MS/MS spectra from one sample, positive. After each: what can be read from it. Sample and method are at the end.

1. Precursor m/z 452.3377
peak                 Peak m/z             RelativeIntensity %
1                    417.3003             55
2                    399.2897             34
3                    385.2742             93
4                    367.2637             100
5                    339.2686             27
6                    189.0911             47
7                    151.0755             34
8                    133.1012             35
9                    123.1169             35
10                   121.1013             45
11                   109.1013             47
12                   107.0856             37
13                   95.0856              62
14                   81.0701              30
Ion formula C26H46NO5+; adduct and structure open. Confidence 1.00. Retention 640 s.
Peak formulas, by exact mass: 417.3003: C26H41O4+ loss of H2O + NH3; 399.2897: C26H39O3+ loss of 2 H2O + NH3; 385.2742: C25H37O3+ loss of CH9NO2; 367.2637: C25H35O2+ loss of CH11NO3; 339.2686: C24H35O+; 189.0911: C12H13O2+; 151.0755: C9H11O2+; 133.1012: C10H13+; 123.1169: C9H15+; 121.1013: C9H13+; 109.1013: C8H13+; 107.0856: C8H11+; 95.0856: C7H11+; 81.0701: C6H9+

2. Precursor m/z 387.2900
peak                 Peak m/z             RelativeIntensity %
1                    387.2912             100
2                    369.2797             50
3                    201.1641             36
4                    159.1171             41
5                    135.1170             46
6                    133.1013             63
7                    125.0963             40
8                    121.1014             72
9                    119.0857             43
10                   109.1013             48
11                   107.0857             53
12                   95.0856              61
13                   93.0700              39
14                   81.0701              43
Ion formula C25H39O3+; adduct and structure open. Confidence 1.00. Retention 641 s.
Peak formulas, by exact mass: 387.2912: C25H39O3+ precursor; 369.2797: C25H37O2+ loss of H2O; 201.1641: C15H21+; 159.1171: C12H15+; 135.1170: C10H15+; 133.1013: C10H13+; 125.0963: C8H13O+; 121.1014: C9H13+; 119.0857: C9H11+; 109.1013: C8H13+; 107.0857: C8H11+; 95.0856: C7H11+; 93.0700: C7H9+; 81.0701: C6H9+

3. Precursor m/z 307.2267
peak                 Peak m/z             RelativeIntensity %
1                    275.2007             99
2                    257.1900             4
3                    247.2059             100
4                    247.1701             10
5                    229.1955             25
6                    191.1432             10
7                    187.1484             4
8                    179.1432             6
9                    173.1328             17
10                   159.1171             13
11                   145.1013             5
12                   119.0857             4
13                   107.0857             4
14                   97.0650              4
Ion C19H31O3+, likely [M+H]+ of C19H30O3; structure open. Confidence 0.88. Retention 642 s.
Peak formulas, by exact mass: 275.2007: C18H27O2+ loss of CH4O; 247.2059: C17H27O+ loss of C2H4O2; 247.1701: C16H23O2+ loss of C3H8O; 229.1955: C17H25+ loss of C2H6O3; 191.1432: C13H19O+; 187.1484: C14H19+; 179.1432: C12H19O+; 173.1328: C13H17+; 159.1171: C12H15+; 145.1013: C11H13+; 119.0857: C9H11+; 97.0650: C6H9O+

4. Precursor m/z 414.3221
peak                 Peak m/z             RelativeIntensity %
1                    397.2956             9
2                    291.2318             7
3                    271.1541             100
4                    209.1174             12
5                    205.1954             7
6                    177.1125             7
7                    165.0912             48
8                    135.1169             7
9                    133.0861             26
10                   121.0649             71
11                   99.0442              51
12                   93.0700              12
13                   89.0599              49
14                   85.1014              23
Ion C23H44NO5+, likely [M+NH4]+ of C23H40O5; structure open. Confidence 0.97. Retention 643 s.
Peak formulas, by exact mass: 397.2956: C23H41O5+ loss of NH3; 271.1541: C14H23O5+; 209.1174: C12H17O3+; 205.1954: C15H25+; 165.0912: C10H13O2+; 135.1169: C10H15+; 121.0649: C8H9O+; 99.0442: C5H7O2+; 93.0700: C7H9+; 85.1014: C6H13+

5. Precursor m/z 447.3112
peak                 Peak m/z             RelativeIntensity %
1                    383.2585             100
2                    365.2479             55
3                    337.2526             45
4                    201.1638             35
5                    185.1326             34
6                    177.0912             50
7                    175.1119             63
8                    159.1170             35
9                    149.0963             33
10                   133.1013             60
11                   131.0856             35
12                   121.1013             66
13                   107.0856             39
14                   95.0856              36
Ion formula C27H43O5+; adduct and structure open. Confidence 1.00. Retention 653 s.
Peak formulas, by exact mass: 383.2585: C25H35O3+ loss of C2H8O2; 365.2479: C25H33O2+ loss of C2H10O3; 337.2526: C24H33O+; 201.1638: C15H21+; 185.1326: C14H17+; 177.0912: C11H13O2+; 175.1119: C12H15O+; 159.1170: C12H15+; 149.0963: C10H13O+; 133.1013: C10H13+; 131.0856: C10H11+; 121.1013: C9H13+; 107.0856: C8H11+; 95.0856: C7H11+

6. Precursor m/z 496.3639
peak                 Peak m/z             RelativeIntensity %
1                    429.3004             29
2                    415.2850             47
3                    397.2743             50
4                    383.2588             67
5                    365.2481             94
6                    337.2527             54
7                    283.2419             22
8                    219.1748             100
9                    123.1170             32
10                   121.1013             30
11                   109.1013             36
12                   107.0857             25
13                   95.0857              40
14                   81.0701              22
Ion C28H50NO6+, likely [M+NH4]+ of C28H46O6; structure open. Confidence 0.98. Retention 653 s.
Peak formulas, by exact mass: 429.3004: C27H41O4+ loss of CH9NO2; 415.2850: C26H39O4+ loss of C2H11NO2; 397.2743: C26H37O3+ loss of C2H13NO3; 383.2588: C25H35O3+; 365.2481: C25H33O2+; 219.1748: C15H23O+; 123.1170: C9H15+; 121.1013: C9H13+; 109.1013: C8H13+; 107.0857: C8H11+; 95.0857: C7H11+; 81.0701: C6H9+

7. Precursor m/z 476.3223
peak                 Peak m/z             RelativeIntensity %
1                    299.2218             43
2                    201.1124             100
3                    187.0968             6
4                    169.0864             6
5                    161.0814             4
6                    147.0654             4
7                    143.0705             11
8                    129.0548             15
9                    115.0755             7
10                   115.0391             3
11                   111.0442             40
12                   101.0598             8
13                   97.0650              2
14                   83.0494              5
Ion formula C24H46NO8+; adduct and structure open. Confidence 0.99. Retention 655 s.
Peak formulas, by exact mass: 299.2218: C17H31O4+; 201.1124: C10H17O4+; 187.0968: C9H15O4+; 169.0864: C9H13O3+; 147.0654: C6H11O4+; 143.0705: C7H11O3+; 129.0548: C6H9O3+; 115.0755: C6H11O2+; 111.0442: C6H7O2+; 101.0598: C5H9O2+; 83.0494: C5H7O+

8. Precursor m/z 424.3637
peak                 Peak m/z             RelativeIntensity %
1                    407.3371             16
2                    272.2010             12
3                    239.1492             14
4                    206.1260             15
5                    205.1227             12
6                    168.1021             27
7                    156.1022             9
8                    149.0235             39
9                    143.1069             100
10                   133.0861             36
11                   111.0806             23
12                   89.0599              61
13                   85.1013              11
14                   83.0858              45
Ion formula C22H50NO6+; adduct and structure open. Confidence 1.00. Retention 655 s.
Peak formulas, by exact mass: 407.3371: C22H47O6+ loss of NH3; 239.1492: C10H23O6+; 168.1021: C9H14NO2+; 156.1022: C8H14NO2+; 143.1069: C8H15O2+; 111.0806: C7H11O+; 85.1013: C6H13+; 83.0858: C6H11+

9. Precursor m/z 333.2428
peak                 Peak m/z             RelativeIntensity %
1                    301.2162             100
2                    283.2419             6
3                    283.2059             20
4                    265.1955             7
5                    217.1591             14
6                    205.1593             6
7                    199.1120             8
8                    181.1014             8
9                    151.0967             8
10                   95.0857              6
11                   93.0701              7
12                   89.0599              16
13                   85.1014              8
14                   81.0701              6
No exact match. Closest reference: Prostaglandin A1, CCCCCC(O)C=CC1C=CC(=O)C1CCCCCCC(=O)O ([M+H-H2O]+ 319.2268), shifted by +14.0157 (+CH2). 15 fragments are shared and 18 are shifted. That gives C21H33O3+. Treat the relationship as a lead only. Retention 657 s.
Peak formulas, by exact mass: 301.2162: C20H29O2+ loss of CH4O; 283.2059: C20H27O+ loss of CH6O2; 217.1591: C15H21O+; 205.1593: C14H21O+; 95.0857: C7H11+; 93.0701: C7H9+; 81.0701: C6H9+

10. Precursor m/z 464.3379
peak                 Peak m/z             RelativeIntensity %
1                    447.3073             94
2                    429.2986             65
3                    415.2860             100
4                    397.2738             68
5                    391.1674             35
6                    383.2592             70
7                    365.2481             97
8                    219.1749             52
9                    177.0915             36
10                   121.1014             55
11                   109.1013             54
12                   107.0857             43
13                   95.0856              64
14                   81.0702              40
Ion C27H46NO5+, likely [M+NH4]+ of C27H42O5; structure open. Confidence 0.98. Retention 658 s.
Peak formulas, by exact mass: 415.2860: C26H39O4+ loss of CH7NO; 397.2738: C26H37O3+ loss of CH9NO2; 383.2592: C25H35O3+ loss of C2H11NO2; 365.2481: C25H33O2+ loss of C2H13NO3; 219.1749: C15H23O+; 177.0915: C11H13O2+; 121.1014: C9H13+; 109.1013: C8H13+; 107.0857: C8H11+; 95.0856: C7H11+; 81.0702: C6H9+

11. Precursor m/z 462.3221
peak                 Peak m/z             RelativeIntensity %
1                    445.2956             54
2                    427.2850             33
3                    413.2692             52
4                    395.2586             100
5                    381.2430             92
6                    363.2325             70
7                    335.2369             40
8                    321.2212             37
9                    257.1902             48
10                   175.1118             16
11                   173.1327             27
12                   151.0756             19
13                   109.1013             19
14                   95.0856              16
Ion formula C27H44NO5+; adduct and structure open. Confidence 1.00. Retention 660 s.
Peak formulas, by exact mass: 445.2956: C27H41O5+ loss of NH3; 427.2850: C27H39O4+ loss of H2O + NH3; 413.2692: C26H37O4+ loss of CH7NO; 395.2586: C26H35O3+ loss of CH9NO2; 381.2430: C25H33O3+ loss of C2H11NO2; 363.2325: C25H31O2+ loss of C2H13NO3; 335.2369: C24H31O+; 257.1902: C18H25O+; 175.1118: C12H15O+; 173.1327: C13H17+; 151.0756: C9H11O2+; 109.1013: C8H13+; 95.0856: C7H11+

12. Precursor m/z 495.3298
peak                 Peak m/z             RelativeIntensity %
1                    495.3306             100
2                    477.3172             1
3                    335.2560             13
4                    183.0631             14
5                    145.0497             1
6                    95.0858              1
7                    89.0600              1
Ion C26H48NaO7+, likely [M+Na]+ of C26H48O7; structure open. Confidence 0.93. Retention 661 s.
Peak formulas, by exact mass: 495.3306: C26H48NaO7+ precursor; 335.2560: C19H36NaO3+; 183.0631: C7H12NaO4+; 145.0497: C6H9O4+; 95.0858: C7H11+

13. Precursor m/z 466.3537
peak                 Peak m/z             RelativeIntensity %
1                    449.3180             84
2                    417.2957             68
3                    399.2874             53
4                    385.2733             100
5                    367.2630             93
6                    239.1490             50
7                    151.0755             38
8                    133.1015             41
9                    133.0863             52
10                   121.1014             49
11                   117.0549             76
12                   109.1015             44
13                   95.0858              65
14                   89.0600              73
Ion C27H48NO5+, likely [M+NH4]+ of C27H44O5; structure open. Confidence 0.97. Retention 665 s.
Peak formulas, by exact mass: 385.2733: C25H37O3+ loss of C2H11NO2; 367.2630: C25H35O2+ loss of C2H13NO3; 151.0755: C9H11O2+; 133.1015: C10H13+; 121.1014: C9H13+; 117.0549: C5H9O3+; 109.1015: C8H13+; 95.0858: C7H11+

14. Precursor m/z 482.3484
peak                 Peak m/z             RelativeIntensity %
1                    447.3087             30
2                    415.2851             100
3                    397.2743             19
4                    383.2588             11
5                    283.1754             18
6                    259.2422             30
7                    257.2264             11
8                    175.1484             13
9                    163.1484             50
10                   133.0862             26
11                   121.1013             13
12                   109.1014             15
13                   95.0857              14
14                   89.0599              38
Ion C27H48NO6+, likely [M+NH4]+ of C27H44O6; structure open. Confidence 0.96. Retention 668 s.
Peak formulas, by exact mass: 415.2851: C26H39O4+ loss of CH9NO2; 397.2743: C26H37O3+ loss of CH11NO3; 383.2588: C25H35O3+ loss of C2H13NO3; 259.2422: C19H31+; 257.2264: C19H29+; 175.1484: C13H19+; 163.1484: C12H19+; 121.1013: C9H13+; 109.1014: C8H13+; 95.0857: C7H11+

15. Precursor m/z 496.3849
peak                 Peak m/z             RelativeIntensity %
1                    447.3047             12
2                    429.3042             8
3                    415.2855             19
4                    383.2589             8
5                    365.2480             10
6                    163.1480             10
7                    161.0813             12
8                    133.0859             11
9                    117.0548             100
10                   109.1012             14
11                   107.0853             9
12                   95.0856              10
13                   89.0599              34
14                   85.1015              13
Ion C25H54NO8+, likely [M+NH4]+ of C25H50O8; structure open. Confidence 0.94. Retention 668 s.
Peak formulas, by exact mass: 163.1480: C12H19+; 161.0813: C7H13O4+; 133.0859: C6H13O3+; 117.0548: C5H9O3+; 109.1012: C8H13+; 107.0853: C8H11+; 95.0856: C7H11+; 89.0599: C4H9O2+; 85.1015: C6H13+
Structure candidates for C25H50O8 [M+NH4]+, most likely first: CCCCCCCCCCCCOCCOCCOCCOCCOCCOCC(=O)OC: 27%; other: 73%

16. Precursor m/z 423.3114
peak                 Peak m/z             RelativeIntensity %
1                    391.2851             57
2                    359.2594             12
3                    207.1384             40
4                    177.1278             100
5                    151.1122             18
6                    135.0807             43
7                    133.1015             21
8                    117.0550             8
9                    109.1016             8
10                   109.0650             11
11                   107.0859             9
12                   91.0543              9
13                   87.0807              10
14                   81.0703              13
Ion formula C25H43O5+; adduct and structure open. Confidence 0.97. Retention 671 s.
Peak formulas, by exact mass: 391.2851: C24H39O4+ loss of CH4O; 359.2594: C23H35O3+ loss of C2H8O2; 207.1384: C13H19O2+; 177.1278: C12H17O+; 151.1122: C10H15O+; 135.0807: C9H11O+; 133.1015: C10H13+; 117.0550: C5H9O3+; 109.1016: C8H13+; 109.0650: C7H9O+; 107.0859: C8H11+; 91.0543: C7H7+; 87.0807: C5H11O+; 81.0703: C6H9+

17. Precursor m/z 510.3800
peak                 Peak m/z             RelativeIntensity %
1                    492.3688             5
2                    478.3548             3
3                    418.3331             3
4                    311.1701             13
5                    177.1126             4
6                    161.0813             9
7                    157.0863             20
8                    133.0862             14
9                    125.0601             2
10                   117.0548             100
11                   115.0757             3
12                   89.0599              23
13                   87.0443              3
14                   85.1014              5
Ion formula C29H52NO6+; adduct and structure open. Another ion of the same compound would help confirm this. Confidence 0.90. Retention 674 s.
Peak formulas, by exact mass: 492.3688: C29H50NO5+ loss of H2O; 161.0813: C7H13O4+; 157.0863: C8H13O3+; 117.0548: C5H9O3+; 85.1014: C6H13+

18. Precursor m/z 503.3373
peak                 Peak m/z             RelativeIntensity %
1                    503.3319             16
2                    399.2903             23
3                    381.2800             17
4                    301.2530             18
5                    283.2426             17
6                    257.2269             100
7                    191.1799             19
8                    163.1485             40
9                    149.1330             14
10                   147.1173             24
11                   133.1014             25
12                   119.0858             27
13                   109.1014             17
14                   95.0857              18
Ion formula C30H47O6+; adduct and structure open. Confidence 1.00. Retention 679 s.
Peak formulas, by exact mass: 503.3319: C30H47O6+ precursor; 399.2903: C26H39O3+; 381.2800: C26H37O2+; 301.2530: C21H33O+; 283.2426: C21H31+; 257.2269: C19H29+; 191.1799: C14H23+; 163.1485: C12H19+; 149.1330: C11H17+; 147.1173: C11H15+; 133.1014: C10H13+; 119.0858: C9H11+; 109.1014: C8H13+; 95.0857: C7H11+

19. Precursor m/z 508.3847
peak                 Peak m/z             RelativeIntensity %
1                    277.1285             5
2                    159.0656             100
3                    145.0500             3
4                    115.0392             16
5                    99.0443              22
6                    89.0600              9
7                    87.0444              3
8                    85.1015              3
Ion C26H54NO8+, likely [M+NH4]+ of C26H50O8; structure open. Confidence 0.99. Retention 682 s.
Peak formulas, by exact mass: 277.1285: C12H21O7+; 159.0656: C7H11O4+; 115.0392: C5H7O3+; 99.0443: C5H7O2+; 89.0600: C4H9O2+
Structure candidates for C26H50O8 [M+NH4]+, most likely first: CCCCCCCCCCCCCOCCOCCOCCOCCOC(=O)CCC(=O)OC (in silico): 19%; other: 81%

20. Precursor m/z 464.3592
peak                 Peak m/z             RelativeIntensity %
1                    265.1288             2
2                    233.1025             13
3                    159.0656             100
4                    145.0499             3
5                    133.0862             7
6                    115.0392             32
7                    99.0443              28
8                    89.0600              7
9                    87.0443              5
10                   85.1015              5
Ion C24H50NO7+, likely [M+NH4]+ of C24H46O7; structure open. Confidence 0.77. Retention 682 s.
Peak formulas, by exact mass: 233.1025: C10H17O6+; 159.0656: C7H11O4+; 115.0392: C5H7O3+; 99.0443: C5H7O2+; 87.0443: C4H7O2+; 85.1015: C6H13+

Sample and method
Source given for the study: environmental samples
Mass spectrometer: Q Exactive
Run details: setting: coral reef, Moorea; material: reef seawater dissolved organic matter (PPL extract); extract: solid-phase extraction (PPL)
Dataset: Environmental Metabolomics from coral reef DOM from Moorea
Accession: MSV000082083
